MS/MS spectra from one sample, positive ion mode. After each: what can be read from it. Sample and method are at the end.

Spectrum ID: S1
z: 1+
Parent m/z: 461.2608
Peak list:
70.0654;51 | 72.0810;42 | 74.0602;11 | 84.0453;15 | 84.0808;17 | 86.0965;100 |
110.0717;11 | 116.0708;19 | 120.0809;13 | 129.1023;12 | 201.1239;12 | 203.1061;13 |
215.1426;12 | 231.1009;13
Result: C20H37N4O8+; most likely C20H36N4O8 as [M+H]+. No structure assigned. (p = 0.93). RT = 2.0 min.
Annotated peaks: 231.1009 C14H15O3+; 215.1426 C15H19O+; 203.1061 C13H15O2+; 201.1239 C9H17N2O3+; 129.1023 C6H13N2O+; 120.0809 C8H10N+; 116.0708 C5H10NO2+; 110.0717 C5H8N3+; 86.0965 C5H12N+; 84.0808 C5H10N+; 84.0453 C4H6NO+; 74.0602 C3H8NO+; 72.0810 C4H10N+; 70.0654 C4H8N+

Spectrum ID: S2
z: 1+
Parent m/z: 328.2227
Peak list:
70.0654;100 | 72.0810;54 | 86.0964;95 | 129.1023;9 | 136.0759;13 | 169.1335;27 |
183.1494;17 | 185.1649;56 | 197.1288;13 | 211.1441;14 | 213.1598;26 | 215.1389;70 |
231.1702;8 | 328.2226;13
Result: C16H30N3O4+; most likely C16H29N3O4 as [M+H]+. No structure assigned. (p = 1.00). RT = 2.0 min.
Ranked candidates for C16H29N3O4 [M+H]+: Ile-Val-Pro, CCC(C)C(N)C(=O)NC(C(=O)N1CCCC1C(=O)O)C(C)C 0.08; Leu-Val-Pro, CC(C)CC(N)C(=O)NC(C(=O)N1CCCC1C(=O)O)C(C)C 0.05; none of these 0.87
Annotated peaks: 328.2226 precursor; 231.1702 C11H23N2O3+ loss of C5H7NO; 215.1389 C10H19N2O3+; 213.1598 C11H21N2O2+; 211.1441 C11H19N2O2+; 197.1288 C10H17N2O2+; 185.1649 C10H21N2O+; 183.1494 C10H19N2O+; 169.1335 C9H17N2O+; 136.0759 C8H10NO+; 129.1023 C6H13N2O+; 86.0964 C5H12N+; 72.0810 C4H10N+; 70.0654 C4H8N+

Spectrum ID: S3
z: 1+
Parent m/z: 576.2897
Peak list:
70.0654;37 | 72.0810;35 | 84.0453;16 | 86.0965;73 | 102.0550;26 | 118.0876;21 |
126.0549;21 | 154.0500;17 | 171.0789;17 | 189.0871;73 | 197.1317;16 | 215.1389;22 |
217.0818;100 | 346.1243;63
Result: C24H42N5O11+; most likely C24H41N5O11 as [M+H]+. No structure assigned. Likely class: Carboxylic acids and derivatives. (p = 0.98). RT = 2.0 min.
Annotated peaks: 346.1243 C13H20N3O8+; 217.0818 C8H13N2O5+; 215.1389 C10H19N2O3+; 197.1317 C15H17+; 189.0871 C7H13N2O4+; 171.0789 C10H9N3+•; 154.0500 C7H8NO3+; 126.0549 C6H8NO2+; 102.0550 C4H8NO2+; 86.0965 C5H12N+; 84.0453 C4H6NO+; 72.0810 C4H10N+; 70.0654 C4H8N+

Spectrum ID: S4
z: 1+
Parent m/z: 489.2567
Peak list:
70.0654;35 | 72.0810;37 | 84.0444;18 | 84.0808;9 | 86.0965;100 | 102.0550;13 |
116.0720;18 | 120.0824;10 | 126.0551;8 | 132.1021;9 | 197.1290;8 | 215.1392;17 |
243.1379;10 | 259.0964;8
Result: C21H37N4O9+; most likely C21H36N4O9 as [M+H]+. No structure assigned. (p = 0.97). RT = 2.1 min.
Annotated peaks: 243.1379 C16H19O2+; 215.1392 C10H19N2O3+; 197.1290 C10H17N2O2+; 132.1021 C6H14NO2+; 126.0551 C6H8NO2+; 102.0550 C4H8NO2+; 86.0965 C5H12N+; 84.0808 C5H10N+; 84.0444 C4H6NO+; 72.0810 C4H10N+; 70.0654 C4H8N+

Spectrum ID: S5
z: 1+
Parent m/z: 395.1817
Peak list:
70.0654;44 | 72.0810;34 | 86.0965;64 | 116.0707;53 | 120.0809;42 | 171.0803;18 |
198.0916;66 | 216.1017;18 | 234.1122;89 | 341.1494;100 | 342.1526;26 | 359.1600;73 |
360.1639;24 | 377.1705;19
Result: The ion is C19H27N2O7+. (p = 0.97). RT = 2.1 min.
Annotated peaks: 377.1705 C19H25N2O6+ loss of H2O; 359.1600 C19H23N2O5+ loss of 2 H2O; 341.1494 C19H21N2O4+ loss of 3 H2O; 234.1122 C13H16NO3+; 216.1017 C13H14NO2+; 198.0916 C13H12NO+; 171.0803 C12H11O+; 120.0809 C8H10N+; 116.0707 C5H10NO2+; 86.0965 C5H12N+; 72.0810 C4H10N+; 70.0654 C4H8N+

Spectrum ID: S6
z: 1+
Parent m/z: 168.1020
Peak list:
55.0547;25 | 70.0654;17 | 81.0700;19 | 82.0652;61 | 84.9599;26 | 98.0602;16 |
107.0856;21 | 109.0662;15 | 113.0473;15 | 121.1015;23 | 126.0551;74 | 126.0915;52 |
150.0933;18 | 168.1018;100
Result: The ion is C9H14NO2+. (p = 0.92). RT = 2.3 min.
Annotated peaks: 168.1018 precursor; 126.0915 C7H12NO+ loss of C2H2O; 126.0551 C6H8NO2+ loss of C3H6; 107.0856 C8H11+ loss of CH3NO2; 98.0602 C5H8NO+ loss of C4H6O; 82.0652 C5H8N+ loss of C4H6O2; 81.0700 C6H9+ loss of C3H5NO2; 70.0654 C4H8N+ loss of C5H6O2; 55.0547 C4H7+

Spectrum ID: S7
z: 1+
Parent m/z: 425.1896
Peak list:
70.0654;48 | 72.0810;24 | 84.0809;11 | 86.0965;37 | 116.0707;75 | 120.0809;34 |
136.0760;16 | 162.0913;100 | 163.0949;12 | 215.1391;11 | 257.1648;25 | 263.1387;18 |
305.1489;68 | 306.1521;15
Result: C20H29N2O8+; most likely C20H28N2O8 as [M+H]+. No structure assigned. (p = 0.92). RT = 2.3 min.
Annotated peaks: 305.1489 C16H21N2O4+; 263.1387 C14H19N2O3+; 257.1648 C16H21N2O+; 215.1391 C10H19N2O3+; 162.0913 C10H12NO+; 136.0760 C8H10NO+; 120.0809 C8H10N+; 116.0707 C5H10NO2+; 86.0965 C5H12N+; 84.0809 C5H10N+; 72.0810 C4H10N+; 70.0654 C4H8N+

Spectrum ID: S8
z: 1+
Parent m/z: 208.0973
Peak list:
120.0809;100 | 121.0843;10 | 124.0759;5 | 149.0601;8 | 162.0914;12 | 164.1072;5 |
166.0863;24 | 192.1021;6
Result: [M+H]+ of N-acetylphenylalanine (C11H13NO3); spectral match. CC(=O)NC(Cc1ccccc1)C(=O)O. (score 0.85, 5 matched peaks). RT = 2.4 min.
Annotated peaks: 166.0863 C9H12NO2+ loss of C2H2O; 162.0914 C10H12NO+ loss of CH2O2; 149.0601 C9H9O2+ (*C(Cc1ccccc1)C(=O)O); 120.0809 C8H10N+ phenylalanine immonium

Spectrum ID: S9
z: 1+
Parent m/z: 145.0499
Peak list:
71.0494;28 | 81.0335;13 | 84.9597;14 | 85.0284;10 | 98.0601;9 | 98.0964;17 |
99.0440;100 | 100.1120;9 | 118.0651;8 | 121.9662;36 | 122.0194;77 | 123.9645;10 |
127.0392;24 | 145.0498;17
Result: The ion is C6H9O4+. (p = 0.99). RT = 2.4 min.
Annotated peaks: 145.0498 precursor; 127.0392 C6H7O3+ loss of H2O; 99.0440 C5H7O2+ loss of CH2O2; 85.0284 C4H5O2+ loss of C2H4O2; 81.0335 C5H5O+ loss of CH2O2 + H2O; 71.0494 C4H7O+ loss of C2H2O3

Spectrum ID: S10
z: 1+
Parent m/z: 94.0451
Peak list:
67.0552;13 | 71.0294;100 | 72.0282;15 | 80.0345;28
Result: Unknown. RT = 2.5 min

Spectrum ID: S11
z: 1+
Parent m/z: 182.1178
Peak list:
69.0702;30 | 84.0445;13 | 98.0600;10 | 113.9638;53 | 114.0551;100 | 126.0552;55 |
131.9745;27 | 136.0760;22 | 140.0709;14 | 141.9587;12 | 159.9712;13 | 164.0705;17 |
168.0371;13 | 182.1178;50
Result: C10H16NO2+; most likely C10H15NO2 as [M+H]+. No structure assigned. (p = 0.90). RT = 2.8 min.
Annotated peaks: 182.1178 precursor; 140.0709 C7H10NO2+ loss of C3H6; 136.0760 C8H10NO+ loss of C2H6O; 126.0552 C6H8NO2+ loss of C4H8; 114.0551 C5H8NO2+ loss of C5H8; 98.0600 C5H8NO+ loss of C5H8O; 84.0445 C4H6NO+ loss of C6H10O; 69.0702 C5H9+

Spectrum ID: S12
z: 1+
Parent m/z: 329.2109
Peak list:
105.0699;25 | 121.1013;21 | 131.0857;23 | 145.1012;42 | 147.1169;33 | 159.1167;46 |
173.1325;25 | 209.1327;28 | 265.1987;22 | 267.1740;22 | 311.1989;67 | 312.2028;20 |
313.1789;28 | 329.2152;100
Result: The ion is C21H29O3+. (p = 1.00). RT = 2.9 min.
Annotated peaks: 313.1789 C20H25O3+ loss of CH4; 311.1989 C21H27O2+ loss of H2O; 267.1740 C19H23O+ loss of C2H6O2; 209.1327 C16H17+; 173.1325 C13H17+; 159.1167 C12H15+; 147.1169 C11H15+; 145.1012 C11H13+; 131.0857 C10H11+; 121.1013 C9H13+; 105.0699 C8H9+

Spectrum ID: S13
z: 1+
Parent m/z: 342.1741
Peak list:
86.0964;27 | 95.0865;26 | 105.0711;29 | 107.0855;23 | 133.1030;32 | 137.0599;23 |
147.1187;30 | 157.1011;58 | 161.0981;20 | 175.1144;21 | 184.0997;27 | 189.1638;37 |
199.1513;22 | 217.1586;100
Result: The ion is C17H28NO4S+. (p = 0.97). RT = 3.0 min.
Annotated peaks: 217.1586 C15H21O+; 199.1513 C12H23S+; 189.1638 C14H21+; 175.1144 C9H19OS+; 157.1011 C12H13+; 137.0599 C8H9O2+; 107.0855 C8H11+; 95.0865 C7H11+; 86.0964 C5H12N+

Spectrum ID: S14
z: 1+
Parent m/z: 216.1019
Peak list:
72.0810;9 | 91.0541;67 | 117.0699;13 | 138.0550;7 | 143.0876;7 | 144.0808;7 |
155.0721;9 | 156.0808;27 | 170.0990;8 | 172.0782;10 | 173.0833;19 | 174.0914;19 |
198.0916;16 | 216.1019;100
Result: The ion is C13H14NO2+. (p = 0.99). RT = 3.1 min.
Annotated peaks: 216.1019 precursor; 198.0916 C13H12NO+ loss of H2O; 174.0914 C11H12NO+ loss of C2H2O; 173.0833 C11H11NO+•; 156.0808 C11H10N+ loss of C2H4O2; 155.0721 C11H9N+•; 144.0808 C10H10N+ loss of C3H4O2; 138.0550 C7H8NO2+ loss of C6H6; 117.0699 C9H9+ loss of C4H5NO2; 91.0541 C7H7+

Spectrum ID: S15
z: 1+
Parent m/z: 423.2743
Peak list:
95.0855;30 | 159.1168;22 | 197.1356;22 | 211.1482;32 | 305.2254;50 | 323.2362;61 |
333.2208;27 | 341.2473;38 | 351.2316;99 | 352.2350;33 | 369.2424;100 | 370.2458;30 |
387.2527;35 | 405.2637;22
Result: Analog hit: 3a-7,12-diketo-cholanic-acid | CC(CCC(=O)O)C1CCC2C3C(=O)CC4CC(O)CCC4(C)C3CC(=O)C12C | [M+H]+ | delta +18.0106 | +H2O. Ion formula C24H39O6+. Probably water added: a hydrated form, or a less dehydrated ion of the same compound; the site is not known. The link is tentative. RT = 3.3 min.
Annotated peaks: 405.2637 C24H37O5+ loss of H2O; 387.2527 C24H35O4+ loss of 2 H2O; 369.2424 C24H33O3+ loss of 3 H2O; 351.2316 C24H31O2+ loss of H8O4; 341.2473 C23H33O2+ loss of CH6O4; 333.2208 C24H29O+ loss of H10O5; 323.2362 C23H31O+; 305.2254 C23H29+; 211.1482 C16H19+; 159.1168 C12H15+; 95.0855 C7H11+

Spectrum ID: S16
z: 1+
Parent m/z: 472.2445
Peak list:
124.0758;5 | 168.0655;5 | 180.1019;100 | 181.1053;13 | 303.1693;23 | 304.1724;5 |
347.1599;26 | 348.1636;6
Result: No confident match or formula. RT = 3.3 min

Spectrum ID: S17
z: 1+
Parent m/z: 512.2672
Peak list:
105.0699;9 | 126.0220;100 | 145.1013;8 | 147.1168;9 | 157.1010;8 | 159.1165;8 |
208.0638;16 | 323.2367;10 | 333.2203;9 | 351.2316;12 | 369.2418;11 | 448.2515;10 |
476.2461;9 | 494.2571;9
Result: C26H42NO7S+; most likely C26H41NO7S as [M+H]+. No structure assigned. (p = 0.84). RT = 3.4 min.
Annotated peaks: 494.2571 C26H40NO6S+ loss of H2O; 476.2461 C26H38NO5S+ loss of 2 H2O; 448.2515 C25H38NO4S+ loss of CH2O2 + H2O; 369.2418 C24H33O3+; 351.2316 C24H31O2+; 333.2203 C24H29O+; 323.2367 C23H31O+; 208.0638 C7H14NO4S+; 159.1165 C12H15+; 157.1010 C12H13+; 147.1168 C11H15+; 145.1013 C11H13+; 126.0220 C2H8NO3S+; 105.0699 C8H9+

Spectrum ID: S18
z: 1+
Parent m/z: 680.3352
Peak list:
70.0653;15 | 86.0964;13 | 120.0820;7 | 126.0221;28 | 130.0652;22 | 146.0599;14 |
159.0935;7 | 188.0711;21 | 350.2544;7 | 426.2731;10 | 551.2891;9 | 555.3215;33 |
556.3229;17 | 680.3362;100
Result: Formula only (level 4): C38H42FN7O4, [M+H]+. RT = 3.4 min.
Annotated peaks: 680.3362 precursor; 426.2731 C25H36N3O3+; 159.0935 C7H12FN2O+; 146.0599 C9H8NO+; 130.0652 C9H8N+; 120.0820 C5H11FNO+; 86.0964 C5H12N+; 70.0653 C4H8N+

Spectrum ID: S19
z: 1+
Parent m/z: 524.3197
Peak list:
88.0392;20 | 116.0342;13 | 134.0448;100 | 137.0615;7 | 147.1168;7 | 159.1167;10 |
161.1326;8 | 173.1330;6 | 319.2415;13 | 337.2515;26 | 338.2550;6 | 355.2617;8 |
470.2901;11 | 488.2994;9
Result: C28H46NO8+; most likely C28H45NO8 as [M+H]+. No structure assigned. Likely class: Steroids and steroid derivatives. (p = 0.97). RT = 3.4 min.
Annotated peaks: 488.2994 C28H42NO6+ loss of 2 H2O; 470.2901 C28H40NO5+ loss of 3 H2O; 355.2617 C24H35O2+; 173.1330 C13H17+; 161.1326 C12H17+; 159.1167 C12H15+; 147.1168 C11H15+; 134.0448 C4H8NO4+; 116.0342 C4H6NO3+; 88.0392 C3H6NO2+

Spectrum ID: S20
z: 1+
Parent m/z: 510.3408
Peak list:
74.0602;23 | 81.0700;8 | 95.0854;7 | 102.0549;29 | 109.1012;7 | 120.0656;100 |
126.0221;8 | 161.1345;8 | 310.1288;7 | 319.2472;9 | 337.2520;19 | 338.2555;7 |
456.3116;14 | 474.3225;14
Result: C28H48NO7+; most likely C28H47NO7 as [M+H]+. No structure assigned. Likely class: Steroids and steroid derivatives. (p = 0.86). RT = 3.5 min.
Ranked candidates for C28H47NO7 [M+H]+: Thr-bMCA, CC(O)C(NC(=O)CCC(C)C1CCC2C3C(O)C(O)C4CC(O)CCC4(C)C3CCC12C)C(=O)O (in silico) 0.08; Thr-CA, CC(O)C(NC(=O)CCC(C)C1CCC2C3C(O)CC4CC(O)CCC4(C)C3CC(O)C12C)C(=O)O 0.05; none of these 0.87
Annotated peaks: 474.3225 C28H44NO5+ loss of 2 H2O; 456.3116 C28H42NO4+ loss of 3 H2O; 319.2472 C17H35O5+; 310.1288 C15H20NO6+; 120.0656 C4H10NO3+; 109.1012 C8H13+; 102.0549 C4H8NO2+; 95.0854 C7H11+; 81.0700 C6H9+; 74.0602 C3H8NO+

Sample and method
Species: Mus musculus
Mass spectrometer: Q-Exactive
Preparation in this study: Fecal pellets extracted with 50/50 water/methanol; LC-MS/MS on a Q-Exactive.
Cage: 7
Treatment: room air control
Latitude and longitude as deposited: 32.84 N, 117.26 W
Extract: 50/50 water/methanol
Genotype: LDLR knockout
Medium: high-fat diet
Material: feces
Setting: On counter
Dose: 6 weeks
Time: collection 10
Project: Mouse Fecal Metabolites
Repository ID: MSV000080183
